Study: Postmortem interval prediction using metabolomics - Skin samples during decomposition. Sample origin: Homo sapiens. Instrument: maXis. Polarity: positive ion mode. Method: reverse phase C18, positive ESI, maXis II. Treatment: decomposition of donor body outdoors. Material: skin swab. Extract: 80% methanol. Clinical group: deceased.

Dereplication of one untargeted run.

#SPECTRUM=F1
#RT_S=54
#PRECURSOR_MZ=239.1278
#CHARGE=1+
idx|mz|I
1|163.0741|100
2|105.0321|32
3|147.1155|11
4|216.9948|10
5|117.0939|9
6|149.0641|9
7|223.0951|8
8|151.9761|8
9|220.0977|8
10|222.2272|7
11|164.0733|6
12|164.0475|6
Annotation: C13H19O4+; most likely C13H18O4 as [M+H]+. No structure assigned. Class: Benzene and substituted derivatives. Confidence 0.95.
Chance of each structure for C13H18O4 [M+H]+: 1-(2-hydroxypropoxy)propan-2-yl benzoate, CC(O)COCC(C)OC(=O)c1ccccc1 0.30; 3-(3-hydroxypropoxy)propyl benzoate, O=C(OCCCOCCCO)c1ccccc1 0.12; 2-(2-hydroxypropoxy)propyl benzoate, CC(O)COC(C)COC(=O)c1ccccc1 0.06; 1-(1-hydroxypropan-2-yloxy)propan-2-yl benzoate, CC(CO)OCC(C)OC(=O)c1ccccc1 0.06; 2-(1-hydroxypropan-2-yloxy)propyl benzoate, CC(CO)OC(C)COC(=O)c1ccccc1 0.03; something else 0.43
Peak assignments: 223.0951 C12H15O4+ loss of CH4; 163.0741 C10H11O2+ loss of C3H8O2; 147.1155 C11H15+ loss of C2H4O4; 105.0321 C7H5O+

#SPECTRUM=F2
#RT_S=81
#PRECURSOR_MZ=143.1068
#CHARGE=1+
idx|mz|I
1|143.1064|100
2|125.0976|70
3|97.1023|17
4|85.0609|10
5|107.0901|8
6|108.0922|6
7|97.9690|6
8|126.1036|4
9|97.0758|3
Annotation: C8H15O2+; most likely C8H14O2 as [M+H]+. No structure assigned. Confidence 0.98.
Chance of each structure for C8H14O2 [M+H]+: gamma-Octanolactone, CCCCC1CCC(=O)O1 0.08; 3,6-Octanedione, CCC(=O)CCC(=O)CC 0.04; 6-methylheptane-2,5-dione, CC(=O)CCC(=O)C(C)C 0.04; 3-methylheptane-2,6-dione, CC(=O)CCC(C)C(C)=O 0.03; 2,5-Octanedione, CCCC(=O)CCC(C)=O 0.03; something else 0.78
Peak assignments: 143.1064 precursor; 125.0976 C8H13O+ loss of H2O; 97.1023 C7H13+ loss of CH2O2

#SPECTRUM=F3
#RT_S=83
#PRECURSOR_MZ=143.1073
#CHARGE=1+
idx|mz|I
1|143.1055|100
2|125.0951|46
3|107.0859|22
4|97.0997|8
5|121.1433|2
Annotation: C8H15O2+; most likely C8H14O2 as [M+H]+. No structure assigned. Confidence 0.97.
Chance of each structure for C8H14O2 [M+H]+: gamma-Octanolactone, CCCCC1CCC(=O)O1 0.16; CCCC1CCCC(=O)O1 0.08; something else 0.76
Peak assignments: 143.1055 precursor; 125.0951 C8H13O+ loss of H2O; 107.0859 C8H11+ loss of 2 H2O; 97.0997 C7H13+ loss of CH2O2

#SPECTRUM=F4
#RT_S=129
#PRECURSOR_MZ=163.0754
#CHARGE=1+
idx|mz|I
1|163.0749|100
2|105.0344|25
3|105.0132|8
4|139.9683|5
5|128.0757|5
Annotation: Composition C10H11O2+; not identified further. Confidence 0.96.
Chance of each structure: Benzoylacetone, CC(=O)CC(=O)c1ccccc1 as [M+H]+ 0.20; Allyl benzoate, C=CCOC(=O)c1ccccc1 as [M+H]+ 0.20; 3-hydroxypropyl benzoate, O=C(OCCCO)c1ccccc1 as [M+H-H2O]+ 0.08; cyclopropyl benzoate, O=C(OC1CC1)c1ccccc1 as [M+H]+ 0.04; something else 0.48
Peak assignments: 163.0749 precursor; 105.0344 C7H5O+ loss of C3H6O

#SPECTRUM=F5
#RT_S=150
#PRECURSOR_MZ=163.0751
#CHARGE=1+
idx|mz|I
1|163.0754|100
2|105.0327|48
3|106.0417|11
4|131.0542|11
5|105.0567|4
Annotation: Composition C10H11O2+; not identified further. Confidence 1.00.
Chance of each structure for C10H10O2 [M+H]+: Benzoylacetone, CC(=O)CC(=O)c1ccccc1 0.15; Allyl benzoate, C=CCOC(=O)c1ccccc1 0.14; something else 0.71
Peak assignments: 163.0754 precursor; 105.0327 C7H5O+ loss of C3H6O

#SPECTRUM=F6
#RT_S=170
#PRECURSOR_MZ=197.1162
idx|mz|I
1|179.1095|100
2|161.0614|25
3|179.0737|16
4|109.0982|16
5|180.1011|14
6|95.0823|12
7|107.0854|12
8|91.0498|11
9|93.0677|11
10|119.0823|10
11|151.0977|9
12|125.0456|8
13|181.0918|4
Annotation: Unassigned.

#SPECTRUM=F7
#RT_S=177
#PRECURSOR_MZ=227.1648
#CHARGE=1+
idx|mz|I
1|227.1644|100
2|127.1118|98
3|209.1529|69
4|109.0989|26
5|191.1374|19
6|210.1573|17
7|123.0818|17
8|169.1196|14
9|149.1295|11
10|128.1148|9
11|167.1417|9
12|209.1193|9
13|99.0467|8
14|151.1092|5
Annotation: C13H23O3+; most likely C13H22O3 as [M+H]+. No structure assigned. Confidence 0.91.
Peak assignments: 227.1644 precursor; 209.1529 C13H21O2+ loss of H2O; 167.1417 C11H19O+ loss of C2H4O2; 127.1118 C8H15O+; 123.0818 C8H11O+

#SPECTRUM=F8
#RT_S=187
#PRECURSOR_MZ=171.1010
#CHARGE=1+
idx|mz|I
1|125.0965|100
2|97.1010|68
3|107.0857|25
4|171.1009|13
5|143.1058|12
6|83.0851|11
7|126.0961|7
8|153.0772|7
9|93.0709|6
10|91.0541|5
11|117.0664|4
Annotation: Composition C9H15O3+; not identified further. Confidence 0.98.
Peak assignments: 171.1009 precursor; 143.1058 C8H15O2+ loss of CO; 125.0965 C8H13O+ loss of CH2O2; 107.0857 C8H11+ loss of CH2O2 + H2O; 97.1010 C7H13+ loss of C2H2O3; 93.0709 C7H9+ loss of C2H6O3; 91.0541 C7H7+ loss of C2H8O3; 83.0851 C6H11+ loss of C3H4O3

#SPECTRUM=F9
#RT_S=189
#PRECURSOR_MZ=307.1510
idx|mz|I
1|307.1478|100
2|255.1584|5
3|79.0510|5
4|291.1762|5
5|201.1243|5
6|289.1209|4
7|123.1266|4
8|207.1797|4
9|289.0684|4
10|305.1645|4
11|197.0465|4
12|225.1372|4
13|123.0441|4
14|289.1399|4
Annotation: Not annotated.

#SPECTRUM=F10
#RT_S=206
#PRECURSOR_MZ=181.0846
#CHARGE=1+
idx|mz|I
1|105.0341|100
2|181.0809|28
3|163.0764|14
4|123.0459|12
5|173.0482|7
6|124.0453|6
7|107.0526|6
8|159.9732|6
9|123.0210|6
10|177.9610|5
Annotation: C10H13O3+; most likely C10H12O3 as [M+H]+. No structure assigned. Confidence 0.95.
Chance of each structure for C10H12O3 [M+H]+: 2-hydroxypropyl benzoate, CC(O)COC(=O)c1ccccc1 0.11; 3-hydroxypropyl benzoate, O=C(OCCCO)c1ccccc1 0.07; something else 0.82
Peak assignments: 163.0764 C10H11O2+ loss of H2O; 123.0459 C7H7O2+ loss of C3H6O; 105.0341 C7H5O+ loss of C3H8O2

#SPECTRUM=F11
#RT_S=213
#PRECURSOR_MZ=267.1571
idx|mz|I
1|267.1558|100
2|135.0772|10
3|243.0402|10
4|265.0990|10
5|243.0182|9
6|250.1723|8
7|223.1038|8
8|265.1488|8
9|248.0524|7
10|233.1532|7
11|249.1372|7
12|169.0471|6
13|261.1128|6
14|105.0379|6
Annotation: Not annotated.

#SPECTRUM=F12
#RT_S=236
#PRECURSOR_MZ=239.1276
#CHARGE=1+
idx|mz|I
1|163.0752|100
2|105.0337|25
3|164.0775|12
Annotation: C13H19O4+; most likely C13H18O4 as [M+H]+. No structure assigned. Confidence 1.00.
Chance of each structure for C13H18O4 [M+H]+: 1-(2-hydroxypropoxy)propan-2-yl benzoate, CC(O)COCC(C)OC(=O)c1ccccc1 0.30; 3-(3-hydroxypropoxy)propyl benzoate, O=C(OCCCOCCCO)c1ccccc1 0.12; 2-(2-hydroxypropoxy)propyl benzoate, CC(O)COC(C)COC(=O)c1ccccc1 0.06; 1-(1-hydroxypropan-2-yloxy)propan-2-yl benzoate, CC(CO)OCC(C)OC(=O)c1ccccc1 0.06; 2-(1-hydroxypropan-2-yloxy)propyl benzoate, CC(CO)OC(C)COC(=O)c1ccccc1 0.03; something else 0.43
Peak assignments: 163.0752 C10H11O2+ loss of C3H8O2; 105.0337 C7H5O+

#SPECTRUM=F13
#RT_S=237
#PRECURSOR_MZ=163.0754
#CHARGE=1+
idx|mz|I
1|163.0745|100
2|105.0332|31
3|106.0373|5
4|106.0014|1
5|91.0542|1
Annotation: Composition C10H11O2+; not identified further. May be an in-source fragment. Confidence 1.00.
Peak assignments: 163.0745 precursor; 105.0332 C7H5O+ loss of C3H6O; 91.0542 C7H7+ loss of C3H4O2

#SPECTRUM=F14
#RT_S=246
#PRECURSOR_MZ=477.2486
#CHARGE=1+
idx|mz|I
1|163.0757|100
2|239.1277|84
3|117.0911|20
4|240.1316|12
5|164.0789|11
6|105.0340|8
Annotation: Composition C26H37O8+; not identified further. Class: Benzene and substituted derivatives. Confidence 0.99.
Peak assignments: 239.1277 C13H19O4+; 163.0757 C10H11O2+; 117.0911 C6H13O2+; 105.0340 C7H5O+

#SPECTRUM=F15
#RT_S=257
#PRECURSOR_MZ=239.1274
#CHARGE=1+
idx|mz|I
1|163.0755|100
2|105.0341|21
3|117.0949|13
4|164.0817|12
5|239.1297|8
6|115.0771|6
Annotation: C13H19O4+; most likely C13H18O4 as [M+H]+. No structure assigned. Class: Benzene and substituted derivatives. Confidence 0.97.
Chance of each structure for C13H18O4 [M+H]+: 1-(2-hydroxypropoxy)propan-2-yl benzoate, CC(O)COCC(C)OC(=O)c1ccccc1 0.30; 3-(3-hydroxypropoxy)propyl benzoate, O=C(OCCCOCCCO)c1ccccc1 0.12; 2-(2-hydroxypropoxy)propyl benzoate, CC(O)COC(C)COC(=O)c1ccccc1 0.06; 1-(1-hydroxypropan-2-yloxy)propan-2-yl benzoate, CC(CO)OCC(C)OC(=O)c1ccccc1 0.06; 2-(1-hydroxypropan-2-yloxy)propyl benzoate, CC(CO)OC(C)COC(=O)c1ccccc1 0.03; something else 0.43
Peak assignments: 239.1297 precursor; 163.0755 C10H11O2+ loss of C3H8O2; 115.0771 C6H11O2+; 105.0341 C7H5O+

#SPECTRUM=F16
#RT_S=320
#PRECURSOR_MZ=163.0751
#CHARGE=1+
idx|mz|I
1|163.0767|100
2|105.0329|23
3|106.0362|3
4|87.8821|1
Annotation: Composition C10H11O2+; not identified further. May be an in-source fragment. Confidence 0.91.
Peak assignments: 163.0767 precursor; 105.0329 C7H5O+ loss of C3H6O

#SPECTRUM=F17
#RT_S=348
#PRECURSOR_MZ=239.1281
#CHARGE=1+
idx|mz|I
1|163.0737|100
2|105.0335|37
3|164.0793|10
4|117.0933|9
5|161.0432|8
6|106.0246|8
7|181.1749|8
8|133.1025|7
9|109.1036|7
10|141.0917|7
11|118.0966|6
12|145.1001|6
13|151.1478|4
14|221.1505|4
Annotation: C13H19O4+; most likely C13H18O4 as [M+H]+. No structure assigned. Confidence 0.96.
Chance of each structure for C13H18O4 [M+H]+: 1-(2-hydroxypropoxy)propan-2-yl benzoate, CC(O)COCC(C)OC(=O)c1ccccc1 0.30; 3-(3-hydroxypropoxy)propyl benzoate, O=C(OCCCOCCCO)c1ccccc1 0.12; 2-(2-hydroxypropoxy)propyl benzoate, CC(O)COC(C)COC(=O)c1ccccc1 0.06; 1-(1-hydroxypropan-2-yloxy)propan-2-yl benzoate, CC(CO)OCC(C)OC(=O)c1ccccc1 0.06; 2-(1-hydroxypropan-2-yloxy)propyl benzoate, CC(CO)OC(C)COC(=O)c1ccccc1 0.03; something else 0.43
Peak assignments: 163.0737 C10H11O2+ loss of C3H8O2; 151.1478 C11H19+ loss of C2O4; 145.1001 C11H13+ loss of C2H6O4; 141.0917 C8H13O2+ loss of C5H6O2; 133.1025 C10H13+; 105.0335 C7H5O+

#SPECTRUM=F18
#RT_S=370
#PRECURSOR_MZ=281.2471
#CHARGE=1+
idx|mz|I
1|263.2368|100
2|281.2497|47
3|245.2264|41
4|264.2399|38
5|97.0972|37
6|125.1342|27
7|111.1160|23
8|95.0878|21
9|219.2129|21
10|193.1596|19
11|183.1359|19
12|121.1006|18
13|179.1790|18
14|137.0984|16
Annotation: Composition C18H33O2+; not identified further. Confidence 0.99.
Peak assignments: 281.2497 precursor; 263.2368 C18H31O+ loss of H2O; 245.2264 C18H29+ loss of 2 H2O; 219.2129 C16H27+ loss of C2H6O2; 193.1596 C13H21O+ loss of C5H12O; 179.1790 C13H23+; 125.1342 C9H17+; 121.1006 C9H13+; 111.1160 C8H15+

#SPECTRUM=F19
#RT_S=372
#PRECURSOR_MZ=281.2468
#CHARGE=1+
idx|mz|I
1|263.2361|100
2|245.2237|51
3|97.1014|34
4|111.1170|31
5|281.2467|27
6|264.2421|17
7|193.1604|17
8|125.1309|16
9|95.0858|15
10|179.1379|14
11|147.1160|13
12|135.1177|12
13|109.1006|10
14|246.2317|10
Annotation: Composition C18H33O2+; not identified further. Class: Fatty Acyls. Confidence 1.00.
Peak assignments: 281.2467 precursor; 263.2361 C18H31O+ loss of H2O; 193.1604 C13H21O+ loss of C5H12O; 147.1160 C11H15+; 135.1177 C10H15+; 125.1309 C9H17+; 111.1170 C8H15+; 109.1006 C8H13+; 97.1014 C7H13+; 95.0858 C7H11+

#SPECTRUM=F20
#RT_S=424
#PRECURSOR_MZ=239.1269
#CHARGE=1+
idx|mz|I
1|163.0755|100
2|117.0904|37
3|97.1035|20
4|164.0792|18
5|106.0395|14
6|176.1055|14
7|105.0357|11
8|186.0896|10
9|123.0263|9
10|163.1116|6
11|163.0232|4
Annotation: C13H19O4+; most likely C13H18O4 as [M+H]+. No structure assigned. Class: Benzene and substituted derivatives. Confidence 0.94.
Chance of each structure for C13H18O4 [M+H]+: 1-(2-hydroxypropoxy)propan-2-yl benzoate, CC(O)COCC(C)OC(=O)c1ccccc1 0.30; 3-(3-hydroxypropoxy)propyl benzoate, O=C(OCCCOCCCO)c1ccccc1 0.12; 2-(2-hydroxypropoxy)propyl benzoate, CC(O)COC(C)COC(=O)c1ccccc1 0.06; 1-(1-hydroxypropan-2-yloxy)propan-2-yl benzoate, CC(CO)OCC(C)OC(=O)c1ccccc1 0.06; 2-(1-hydroxypropan-2-yloxy)propyl benzoate, CC(CO)OC(C)COC(=O)c1ccccc1 0.03; something else 0.43
Peak assignments: 163.1116 C11H15O+ loss of C2H4O3; 163.0755 C10H11O2+ loss of C3H8O2; 117.0904 C6H13O2+

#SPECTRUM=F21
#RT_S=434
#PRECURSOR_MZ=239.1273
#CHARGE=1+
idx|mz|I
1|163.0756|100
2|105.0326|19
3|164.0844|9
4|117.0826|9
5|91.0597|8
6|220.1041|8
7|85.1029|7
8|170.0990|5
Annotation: C13H19O4+; most likely C13H18O4 as [M+H]+. No structure assigned. Class: Benzene and substituted derivatives. Confidence 0.95.
Chance of each structure for C13H18O4 [M+H]+: 1-(2-hydroxypropoxy)propan-2-yl benzoate, CC(O)COCC(C)OC(=O)c1ccccc1 0.30; 3-(3-hydroxypropoxy)propyl benzoate, O=C(OCCCOCCCO)c1ccccc1 0.12; 2-(2-hydroxypropoxy)propyl benzoate, CC(O)COC(C)COC(=O)c1ccccc1 0.06; 1-(1-hydroxypropan-2-yloxy)propan-2-yl benzoate, CC(CO)OCC(C)OC(=O)c1ccccc1 0.06; 2-(1-hydroxypropan-2-yloxy)propyl benzoate, CC(CO)OC(C)COC(=O)c1ccccc1 0.03; something else 0.43
Peak assignments: 163.0756 C10H11O2+ loss of C3H8O2; 105.0326 C7H5O+; 85.1029 C6H13+

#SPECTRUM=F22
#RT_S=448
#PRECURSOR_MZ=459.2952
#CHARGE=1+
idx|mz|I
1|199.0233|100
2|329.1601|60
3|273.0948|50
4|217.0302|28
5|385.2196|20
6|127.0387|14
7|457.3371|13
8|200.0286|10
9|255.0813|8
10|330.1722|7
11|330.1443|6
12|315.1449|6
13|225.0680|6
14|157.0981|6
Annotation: C24H43O8+; most likely C24H42O8 as [M+H]+. No structure assigned. Class: Carboxylic acids and derivatives. Confidence 0.91.
Chance of each structure for C24H42O8 [M+H]+: tetrabutyl butane-1,2,3,4-tetracarboxylate, CCCCOC(=O)CC(C(=O)OCCCC)C(CC(=O)OCCCC)C(=O)OCCCC 0.40; tetrakis(2-methylpropyl) butane-1,2,3,4-tetracarboxylate, CC(C)COC(=O)CC(C(=O)OCC(C)C)C(CC(=O)OCC(C)C)C(=O)OCC(C)C 0.10; tetrabutan-2-yl butane-1,2,3,4-tetracarboxylate, CCC(C)OC(=O)CC(C(=O)OC(C)CC)C(CC(=O)OC(C)CC)C(=O)OC(C)CC 0.04; tetrabutyl butane-1,2,2,4-tetracarboxylate, CCCCOC(=O)CCC(CC(=O)OCCCC)(C(=O)OCCCC)C(=O)OCCCC 0.04; something else 0.42
Peak assignments: 385.2196 C20H33O7+ loss of C4H10O; 329.1601 C16H25O7+; 315.1449 C15H23O7+; 273.0948 C12H17O7+; 199.0233 C8H7O6+; 127.0387 C6H7O3+

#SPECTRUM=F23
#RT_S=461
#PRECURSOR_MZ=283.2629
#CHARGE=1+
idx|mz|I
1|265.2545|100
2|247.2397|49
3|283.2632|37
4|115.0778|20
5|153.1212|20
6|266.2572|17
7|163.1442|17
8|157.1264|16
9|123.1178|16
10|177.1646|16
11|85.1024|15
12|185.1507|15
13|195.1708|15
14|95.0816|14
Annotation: Composition C18H35O2+; not identified further. Confidence 1.00.
Peak assignments: 283.2632 precursor; 265.2545 C18H33O+ loss of H2O; 247.2397 C18H31+ loss of 2 H2O; 123.1178 C9H15+; 85.1024 C6H13+

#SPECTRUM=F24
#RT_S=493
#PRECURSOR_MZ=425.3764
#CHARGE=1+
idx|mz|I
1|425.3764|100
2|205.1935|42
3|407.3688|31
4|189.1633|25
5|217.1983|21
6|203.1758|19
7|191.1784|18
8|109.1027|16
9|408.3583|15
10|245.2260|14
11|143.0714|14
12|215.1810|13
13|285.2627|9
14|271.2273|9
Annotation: Composition C30H49O+; not identified further. Class: Prenol lipids. Confidence 0.98.
Peak assignments: 425.3764 precursor; 407.3688 C30H47+ loss of H2O; 245.2260 C18H29+; 215.1810 C16H23+; 205.1935 C15H25+; 191.1784 C14H23+; 189.1633 C14H21+; 109.1027 C8H13+
